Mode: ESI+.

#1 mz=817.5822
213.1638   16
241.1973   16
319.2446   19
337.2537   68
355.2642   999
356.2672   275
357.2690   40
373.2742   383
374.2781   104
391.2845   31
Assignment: Ion formula C48H81O10+; adduct and structure open. Likely class: Steroids and steroid derivatives. Elutes at 4.6 min.
Possible structures for C24H40O5 [2M+H]+ (probability): cholic acid, CC(CCC(=O)O)C1CCC2C3C(O)CC4CC(O)CCC4(C)C3CC(O)C12C, p=30%; not listed, p=70%
Peak formulas, by exact mass: 337.2537 = C24H33O+; 355.2642 = C24H35O2+; 373.2742 = C24H37O3+

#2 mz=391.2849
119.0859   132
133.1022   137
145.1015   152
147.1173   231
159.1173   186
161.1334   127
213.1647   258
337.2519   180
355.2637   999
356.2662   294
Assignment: [M+H-H2O]+, C24H40O5, CC(CCC(=O)O)C1CCC2C3C(O)CC4CC(O)CCC4(C)C3CC(O)C12C, cholic acid [level 2]. Class: Lipids and lipid-like molecules / Steroids and steroid derivatives. Elutes at 4.6 min.
Peak formulas, by exact mass: 119.0859 = C9H11+; 133.1022 = C10H13+; 145.1015 = C11H13+; 147.1173 = C11H15+; 159.1173 = C12H15+; 161.1334 = C12H17+; 213.1647 = C16H21+; 355.2637 = C24H35O2+

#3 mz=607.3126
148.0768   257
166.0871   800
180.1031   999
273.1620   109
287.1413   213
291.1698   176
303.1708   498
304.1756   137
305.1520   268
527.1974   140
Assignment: Likely formula C33H42N4O7 ([M+H]+, ion C33H43N4O7+). Likely class: Tetrapyrroles and derivatives. Elutes at 4.7 min.
Peak formulas, by exact mass: 148.0768 = C9H10NO+; 166.0871 = C9H12NO2+; 180.1031 = C10H14NO2+; 273.1620 = C16H21N2O2+; 287.1413 = C16H19N2O3+; 303.1708 = C17H23N2O3+; 305.1520 = C16H21N2O4+

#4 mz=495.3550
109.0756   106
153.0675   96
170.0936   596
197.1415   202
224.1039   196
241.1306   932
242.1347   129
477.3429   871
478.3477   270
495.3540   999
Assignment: Likely formula C26H46N4O5 ([M+H]+, ion C26H47N4O5+). Elutes at 4.8 min.
Possible structures for C26H46N4O5 [M+H]+ (probability): CCCCCCCCCCCCCC(O)CC(=O)NCCC(=O)NC(Cc1cncn1C)C(=O)O (in silico), p=6%; Cn1cncc1CC(NC(=O)CCNC(=O)CCCCCCCCCCCCCCCO)C(=O)O (in silico), p=4%; not listed, p=90%
Peak formulas, by exact mass: 109.0756 = C6H9N2+; 170.0936 = C7H12N3O2+; 224.1039 = C10H14N3O3+; 241.1306 = C10H17N4O3+; 495.3540 = C26H47N4O5+ (precursor)

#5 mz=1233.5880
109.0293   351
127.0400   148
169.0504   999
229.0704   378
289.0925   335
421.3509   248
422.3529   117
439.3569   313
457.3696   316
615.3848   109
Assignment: Ion formula C59H93O27+; adduct and structure open. Likely class: Organooxygen compounds. Elutes at 4.8 min.
Peak formulas, by exact mass: 109.0293 = C6H5O2+; 127.0400 = C6H7O3+; 169.0504 = C8H9O4+; 289.0925 = C12H17O8+; 439.3569 = C30H47O2+; 457.3696 = C30H49O3+

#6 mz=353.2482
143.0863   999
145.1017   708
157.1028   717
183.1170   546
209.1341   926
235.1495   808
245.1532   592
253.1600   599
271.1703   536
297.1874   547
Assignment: Ion formula C24H33O2+; adduct and structure open. Likely class: Steroids and steroid derivatives. Elutes at 4.9 min.
Peak formulas, by exact mass: 143.0863 = C11H11+; 145.1017 = C11H13+; 157.1028 = C12H13+; 183.1170 = C14H15+; 209.1341 = C16H17+; 235.1495 = C18H19+; 253.1600 = C18H21O+; 271.1703 = C18H23O2+; 297.1874 = C20H25O2+

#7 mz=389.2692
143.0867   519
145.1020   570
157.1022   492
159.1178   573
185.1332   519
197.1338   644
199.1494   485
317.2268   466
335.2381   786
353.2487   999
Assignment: Ion formula C24H37O4+; adduct and structure open. Likely class: Steroids and steroid derivatives. Elutes at 4.9 min.
Peak formulas, by exact mass: 143.0867 = C11H11+; 145.1020 = C11H13+; 157.1022 = C12H13+; 159.1178 = C12H15+; 185.1332 = C14H17+; 197.1338 = C15H17+; 199.1494 = C15H19+; 317.2268 = C24H29+; 335.2381 = C24H31O+; 353.2487 = C24H33O2+

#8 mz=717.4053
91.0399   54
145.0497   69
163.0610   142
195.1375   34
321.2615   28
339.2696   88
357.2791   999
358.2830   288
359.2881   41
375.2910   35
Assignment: Ion formula C36H61O14+; adduct and structure open. Likely class: Steroids and steroid derivatives. Elutes at 5.0 min.
Peak formulas, by exact mass: 91.0399 = C3H7O3+; 145.0497 = C6H9O4+; 163.0610 = C6H11O5+; 339.2696 = C24H35O+; 357.2791 = C24H37O2+

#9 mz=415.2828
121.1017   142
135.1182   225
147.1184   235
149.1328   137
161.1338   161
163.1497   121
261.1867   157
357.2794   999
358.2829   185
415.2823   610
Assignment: ChenoDeoxyCholic acid, CC(CCC(=O)O)C1CCC2C3C(O)CC4CC(O)CCC4(C)C3CCC12C or a close isomer (C24H40O4, [M+Na]+). Likely class: Steroids and steroid derivatives. Elutes at 5.6 min.
Possible structures for C24H40O4 [M+Na]+ (probability): Deoxycholic acid, CC(CCC(=O)O)C1CCC2C3CCC4CC(O)CCC4(C)C3CC(O)C12C, p=30%; ChenoDeoxyCholic acid, CC(CCC(=O)O)C1CCC2C3C(O)CC4CC(O)CCC4(C)C3CCC12C, p=6%; CC(CCC(=O)O)C1CCC2C3CCC4CC(O)CCC4(C)C3C(O)CC12C, p=5%; Hyodeoxycholic acid, CC(CCC(=O)O)C1CCC2C3CC(O)C4CC(O)CCC4(C)C3CCC12C, p=3%; not listed, p=56%
Peak formulas, by exact mass: 121.1017 = C9H13+; 135.1182 = C10H15+; 147.1184 = C11H15+; 149.1328 = C11H17+; 161.1338 = C12H17+; 163.1497 = C12H19+; 261.1867 = C17H25O2+; 415.2823 = C24H40NaO4+ (precursor)

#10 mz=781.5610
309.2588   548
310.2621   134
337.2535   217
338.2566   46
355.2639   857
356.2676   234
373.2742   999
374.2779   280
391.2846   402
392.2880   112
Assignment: Ion formula C48H77O8+; adduct and structure open. Likely class: Steroids and steroid derivatives. Elutes at 5.7 min.
Peak formulas, by exact mass: 309.2588 = C23H33+; 337.2535 = C24H33O+; 355.2639 = C24H35O2+; 373.2742 = C24H37O3+; 391.2846 = C24H39O4+

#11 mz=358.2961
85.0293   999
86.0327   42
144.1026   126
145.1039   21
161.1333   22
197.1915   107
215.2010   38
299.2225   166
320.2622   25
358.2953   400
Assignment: Fragments are those of a acylcarnitine. Mass fits CAR 13:0, C20H39NO4, as [M+H]+. Elutes at 5.7 min.
Peak formulas, by exact mass: 85.0293 = C4H5O2+; 144.1026 = C7H14NO2+; 197.1915 = C13H25O+; 299.2225 = C17H31O4+; 358.2953 = C20H40NO4+ (precursor)

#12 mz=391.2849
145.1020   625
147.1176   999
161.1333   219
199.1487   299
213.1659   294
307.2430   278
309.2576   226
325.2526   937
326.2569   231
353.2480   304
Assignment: Ion formula C24H39O4+; adduct and structure open. Likely class: Steroids and steroid derivatives. Elutes at 5.7 min.
Peak formulas, by exact mass: 145.1020 = C11H13+; 147.1176 = C11H15+; 161.1333 = C12H17+; 199.1487 = C15H19+; 307.2430 = C23H31+; 309.2576 = C23H33+; 325.2526 = C23H33O+

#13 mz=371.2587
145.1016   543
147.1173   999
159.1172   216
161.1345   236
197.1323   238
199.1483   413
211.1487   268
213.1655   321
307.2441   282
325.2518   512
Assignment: Ion formula C24H35O3+; adduct and structure open. Likely class: Steroids and steroid derivatives. Elutes at 5.7 min.
Possible structures for C24H34O3 [M+H]+ (probability): CC(CCC(=O)O)C1CCC2C3C=CC4C=CCCC4(C)C3CC(=O)C12C (in silico), p=10%; 3-Oxo-5beta-chola-8(14),11-dien-24-oic Acid, CC(CCC(=O)O)C1CCC2=C3CCC4CC(=O)CCC4(C)C3C=CC21C, p=4%; not listed, p=86%
Peak formulas, by exact mass: 145.1016 = C11H13+; 147.1173 = C11H15+; 159.1172 = C12H15+; 199.1483 = C15H19+; 211.1487 = C16H19+; 213.1655 = C16H21+; 307.2441 = C23H31+

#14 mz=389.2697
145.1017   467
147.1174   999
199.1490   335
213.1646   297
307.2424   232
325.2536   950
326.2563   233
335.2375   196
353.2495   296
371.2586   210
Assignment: Ion formula C24H37O4+; adduct and structure open. Likely class: Steroids and steroid derivatives. Elutes at 5.7 min.
Peak formulas, by exact mass: 145.1017 = C11H13+; 147.1174 = C11H15+; 199.1490 = C15H19+; 213.1646 = C16H21+; 307.2424 = C23H31+; 325.2536 = C23H33O+; 335.2375 = C24H31O+; 353.2495 = C24H33O2+; 371.2586 = C24H35O3+

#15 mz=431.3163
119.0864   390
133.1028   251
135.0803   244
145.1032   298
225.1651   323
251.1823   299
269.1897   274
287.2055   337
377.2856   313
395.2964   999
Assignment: Ion formula C27H43O4+; adduct and structure open. Likely class: Steroids and steroid derivatives. Elutes at 5.8 min.
Possible structures (probability): CC(CCCC(C)C1CCC2C3C(O)CC4CC(O)C(O)CC4(C)C3CC(O)C12C)C(=O)O as [M+H-2H2O]+, p=13%; CC1=C(CCC(C)CO)OC2CC3C4CCC5CC(O)CCC5(C)C4CC(=O)C3(C)C12 as [M+H]+, p=5%; not listed, p=82%
Peak formulas, by exact mass: 119.0864 = C9H11+; 135.0803 = C9H11O+; 225.1651 = C17H21+; 377.2856 = C27H37O+; 395.2964 = C27H39O2+

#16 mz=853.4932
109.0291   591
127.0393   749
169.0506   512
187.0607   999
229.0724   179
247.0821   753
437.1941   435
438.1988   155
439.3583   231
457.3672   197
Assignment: Likely formula C45H72O15 ([M+H]+, ion C45H73O15+). Elutes at 5.8 min.
Peak formulas, by exact mass: 109.0291 = C6H5O2+; 127.0393 = C6H7O3+; 169.0506 = C8H9O4+; 187.0607 = C8H11O5+; 229.0724 = C10H13O6+; 247.0821 = C10H15O7+; 439.3583 = C30H47O2+; 457.3672 = C30H49O3+

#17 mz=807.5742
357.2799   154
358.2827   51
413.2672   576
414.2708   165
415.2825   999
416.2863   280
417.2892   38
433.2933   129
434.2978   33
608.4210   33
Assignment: Ion formula C48H80NaO8+; adduct and structure open. Likely class: Steroids and steroid derivatives. Elutes at 6.0 min.
Peak formulas, by exact mass: 357.2799 = C24H37O2+; 413.2672 = C24H38NaO4+; 415.2825 = C24H40NaO4+; 433.2933 = C24H42NaO5+

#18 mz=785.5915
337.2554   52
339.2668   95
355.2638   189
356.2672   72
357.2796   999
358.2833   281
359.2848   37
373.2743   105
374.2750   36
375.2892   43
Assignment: Ion formula C48H81O8+; adduct and structure open. Likely class: Steroids and steroid derivatives. Elutes at 6.0 min.
Peak formulas, by exact mass: 337.2554 = C24H33O+; 355.2638 = C24H35O2+; 357.2796 = C24H37O2+; 373.2743 = C24H37O3+; 375.2892 = C24H39O3+

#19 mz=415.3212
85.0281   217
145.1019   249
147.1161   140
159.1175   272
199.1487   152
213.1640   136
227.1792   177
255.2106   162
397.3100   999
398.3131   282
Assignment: Putatively trihydroxycholestanoic acid (C27H46O5, [M+H-2H2O]+): CC(CCCC(C)C1CCC2C3C(O)CC4CC(O)CCC4(C)C3CC(O)C12C)C(=O)O. Belongs to Steroids and steroid derivatives. Elutes at 6.1 min.
Peak formulas, by exact mass: 145.1019 = C11H13+; 159.1175 = C12H15+; 199.1487 = C15H19+; 213.1640 = C16H21+; 255.2106 = C19H27+; 397.3100 = C27H41O2+

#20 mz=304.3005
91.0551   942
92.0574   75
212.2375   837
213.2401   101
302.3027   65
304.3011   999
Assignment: Benzododecinium, CCCCCCCCCCCC[N+](C)(C)Cc1ccccc1 or a close isomer (C21H38N, [M]+). Likely class: Benzene and substituted derivatives. Elutes at 6.3 min.
Possible structures for C21H38N [M]+ (probability): Benzododecinium, CCCCCCCCCCCC[N+](C)(C)Cc1ccccc1, p=96%; not listed, p=4%
Peak formulas, by exact mass: 91.0551 = C7H7+; 212.2375 = C14H30N+; 304.3011 = C21H38N+ (precursor)

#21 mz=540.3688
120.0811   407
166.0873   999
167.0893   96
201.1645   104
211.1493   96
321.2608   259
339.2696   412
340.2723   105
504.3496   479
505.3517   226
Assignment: Phe-DCA, C33H49NO5, [M+H]+, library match (level 2). SMILES CC(CCC(=O)NC(Cc1ccccc1)C(=O)O)C1CCC2C3CCC4CC(O)CCC4(C)C3CC(O)C12C The isomer Phenylalanine conjugated chenodeoxycholic acid (CC(CCC(=O)NC(Cc1ccccc1)C(=O)O)C1CCC2C3C(O)CC4CC(O)CCC4(C)C3CCC12C) fits about as well. Elutes at 6.3 min.
Peak formulas, by exact mass: 120.0811 = C8H10N+; 166.0873 = C9H12NO2+; 201.1645 = C15H21+; 211.1493 = C16H19+; 339.2696 = C24H35O+; 504.3496 = C33H46NO3+

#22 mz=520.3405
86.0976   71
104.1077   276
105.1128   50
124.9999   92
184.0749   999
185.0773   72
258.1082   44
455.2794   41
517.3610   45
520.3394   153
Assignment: Level 3: LPC 18:2 | C26H50NO7P | [M+H]+. Elutes at 6.3 min.
Peak formulas, by exact mass: 86.0976 = C5H12N+; 104.1077 = C5H14NO+; 124.9999 = C2H6O4P+; 184.0749 = C5H15NO4P+; 520.3394 = C26H51NO7P+ (precursor)

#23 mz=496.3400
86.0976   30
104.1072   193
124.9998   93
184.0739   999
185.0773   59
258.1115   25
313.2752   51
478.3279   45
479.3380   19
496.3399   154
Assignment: Level 3: LPC 16:0 | C24H50NO7P | [M+H]+. Elutes at 6.5 min.
Peak formulas, by exact mass: 104.1072 = C5H14NO+; 124.9998 = C2H6O4P+; 184.0739 = C5H15NO4P+; 313.2752 = C19H37O3+; 496.3399 = C24H51NO7P+ (precursor)

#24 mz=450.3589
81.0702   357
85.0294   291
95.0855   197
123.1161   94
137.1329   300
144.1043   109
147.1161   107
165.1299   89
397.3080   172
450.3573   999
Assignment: Ion formula C27H48NO4+; adduct and structure open. Elutes at 6.6 min.
Peak formulas, by exact mass: 81.0702 = C6H9+; 85.0294 = C4H5O2+; 95.0855 = C7H11+; 137.1329 = C10H17+; 450.3573 = C27H48NO4+ (precursor)

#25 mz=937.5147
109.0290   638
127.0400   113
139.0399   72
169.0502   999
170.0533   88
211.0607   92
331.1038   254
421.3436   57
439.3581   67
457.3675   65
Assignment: Ion formula C49H77O17+; adduct and structure open. Likely class: Prenol lipids. Elutes at 6.6 min.
Peak formulas, by exact mass: 109.0290 = C6H5O2+; 127.0400 = C6H7O3+; 139.0399 = C7H7O3+; 169.0502 = C8H9O4+; 211.0607 = C10H11O5+; 331.1038 = C14H19O9+; 439.3581 = C30H47O2+; 457.3675 = C30H49O3+

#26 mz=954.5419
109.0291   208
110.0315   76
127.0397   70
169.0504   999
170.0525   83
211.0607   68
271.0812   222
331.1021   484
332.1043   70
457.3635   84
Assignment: Likely formula C49H76O17 ([M+NH4]+, ion C49H80NO17+). Elutes at 6.6 min.
Peak formulas, by exact mass: 109.0291 = C6H5O2+; 127.0397 = C6H7O3+; 169.0504 = C8H9O4+; 211.0607 = C10H11O5+; 271.0812 = C12H15O7+; 331.1021 = C14H19O9+

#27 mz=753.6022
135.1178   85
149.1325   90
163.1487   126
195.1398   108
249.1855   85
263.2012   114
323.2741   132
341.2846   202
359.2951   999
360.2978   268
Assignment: Ion formula C48H81O6+; adduct and structure open. Likely class: Steroids and steroid derivatives. Elutes at 6.9 min.
Peak formulas, by exact mass: 135.1178 = C10H15+; 149.1325 = C11H17+; 163.1487 = C12H19+; 249.1855 = C16H25O2+; 263.2012 = C17H27O2+; 323.2741 = C24H35+; 341.2846 = C24H37O+; 359.2951 = C24H39O2+

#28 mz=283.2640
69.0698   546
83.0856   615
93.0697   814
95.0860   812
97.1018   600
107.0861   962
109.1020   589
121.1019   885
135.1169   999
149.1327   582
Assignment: Ion formula C18H35O2+; adduct and structure open. Likely class: Fatty Acyls. Elutes at 7.2 min.
Peak formulas, by exact mass: 69.0698 = C5H9+; 83.0856 = C6H11+; 93.0697 = C7H9+; 95.0860 = C7H11+; 97.1018 = C7H13+; 107.0861 = C8H11+; 109.1020 = C8H13+; 121.1019 = C9H13+; 135.1169 = C10H15+; 149.1327 = C11H17+

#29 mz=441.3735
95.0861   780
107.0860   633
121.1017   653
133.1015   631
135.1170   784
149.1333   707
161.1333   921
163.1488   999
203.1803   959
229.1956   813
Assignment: Level 2: Soyaspongenol C | C30H48O2 | [M+H]+ | CC1(C)C=CC2(C)CCC3(C)C(=CCC4C5(C)CCC(O)C(C)(CO)C5CCC43C)C2C1. (Prenol lipids). Elutes at 7.3 min.
Peak formulas, by exact mass: 95.0861 = C7H11+; 107.0860 = C8H11+; 121.1017 = C9H13+; 133.1015 = C10H13+; 135.1170 = C10H15+; 149.1333 = C11H17+; 161.1333 = C12H17+; 163.1488 = C12H19+; 203.1803 = C15H23+; 229.1956 = C17H25+

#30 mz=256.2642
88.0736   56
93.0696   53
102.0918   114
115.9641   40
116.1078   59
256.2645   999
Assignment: Likely formula C16H33NO ([M+H]+, ion C16H34NO+). Elutes at 7.8 min.
Possible structures for C16H33NO [M+H]+ (probability): Palmitamide, CCCCCCCCCCCCCCCC(N)=O, p=27%; not listed, p=73%
Peak formulas, by exact mass: 93.0696 = C7H9+; 102.0918 = C5H12NO+; 116.1078 = C6H14NO+; 256.2645 = C16H34NO+ (precursor)

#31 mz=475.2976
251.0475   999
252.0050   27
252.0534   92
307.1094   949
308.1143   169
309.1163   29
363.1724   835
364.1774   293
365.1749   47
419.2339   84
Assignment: Likely formula C28H43O4P ([M+H]+, ion C28H44O4P+). Likely class: Organic phosphoric acids and derivatives. Elutes at 8.2 min.
Possible structures for C28H43O4P [M+H]+ (probability): bis(2,4-ditert-butylphenyl) hydrogen phosphate, CC(C)(C)c1ccc(OP(=O)(O)Oc2ccc(C(C)(C)C)cc2C(C)(C)C)c(C(C)(C)C)c1, p=30%; bis(2,6-ditert-butylphenyl) hydrogen phosphate, CC(C)(C)c1cccc(C(C)(C)C)c1OP(=O)(O)Oc1c(C(C)(C)C)cccc1C(C)(C)C, p=7%; CC(C)(C)CC(C)(C)c1ccc(OP(=O)(O)Oc2ccc(C(C)(C)CC(C)(C)C)cc2)cc1, p=4%; bis(3,5-ditert-butylphenyl) hydrogen phosphate, CC(C)(C)c1cc(OP(=O)(O)Oc2cc(C(C)(C)C)cc(C(C)(C)C)c2)cc(C(C)(C)C)c1, p=3%; not listed, p=56%
Peak formulas, by exact mass: 251.0475 = C12H12O4P+; 307.1094 = C16H20O4P+; 363.1724 = C20H28O4P+

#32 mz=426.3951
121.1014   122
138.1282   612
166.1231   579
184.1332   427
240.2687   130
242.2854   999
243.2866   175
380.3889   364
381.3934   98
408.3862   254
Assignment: Likely formula C26H51NO3 ([M+H]+, ion C26H52NO3+). Likely class: Fatty Acyls. Elutes at 8.7 min.
Possible structures for C26H51NO3 [M+H]+ (probability): CCCCCCCCCCCCCCCCNC(=O)CCCCCCCCC(=O)O (in silico), p=18%; not listed, p=82%
Peak formulas, by exact mass: 121.1014 = C9H13+; 138.1282 = C9H16N+; 166.1231 = C10H16NO+; 184.1332 = C10H18NO2+; 240.2687 = C16H34N+; 242.2854 = C16H36N+; 380.3889 = C25H50NO+; 408.3862 = C26H50NO2+

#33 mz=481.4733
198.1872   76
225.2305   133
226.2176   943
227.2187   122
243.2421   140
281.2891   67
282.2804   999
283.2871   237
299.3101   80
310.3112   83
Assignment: Likely formula C30H60N2O2 ([M+H]+, ion C30H61N2O2+). Elutes at 10.0 min.
Possible structures for C30H60N2O2 [M+H]+ (probability): CCCCCCCCCCCCCCCC(=O)NCCNC(=O)CCCCCCCCCCC (in silico), p=18%; not listed, p=82%
Peak formulas, by exact mass: 226.2176 = C14H28NO+; 282.2804 = C18H36NO+; 310.3112 = C20H40NO+

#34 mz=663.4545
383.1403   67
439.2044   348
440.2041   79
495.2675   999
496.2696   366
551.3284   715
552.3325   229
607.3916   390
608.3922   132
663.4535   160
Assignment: Neutral formula C42H63O4P ([M+H]+); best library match Tris(2,4-di-tert-butylphenyl)phosphate, SMILES C(C)(C)(C)c1cc(C(C)(C)C)ccc1OP(=O)(Oc1ccc(C(C)(C)C)cc1C(C)(C)C)Oc1ccc(C(C)(C)C)cc1C(C)(C)C. Isomers are not excluded. (Organic phosphoric acids and derivatives). Elutes at 11.2 min.
Peak formulas, by exact mass: 439.2044 = C26H32O4P+; 495.2675 = C30H40O4P+; 551.3284 = C34H48O4P+; 607.3916 = C38H56O4P+; 663.4535 = C42H64O4P+ (precursor)

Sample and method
Species: Acinonyx jubatus
MS platform: maXis
Treatment: beef-only diet
Extract: 50% methanol
Method: C18 UHPLC, maXis Q-TOF, positive mode
Material: feces
Study: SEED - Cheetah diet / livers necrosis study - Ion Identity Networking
Tags: cheetah, liver, diet, food, fecal
Repository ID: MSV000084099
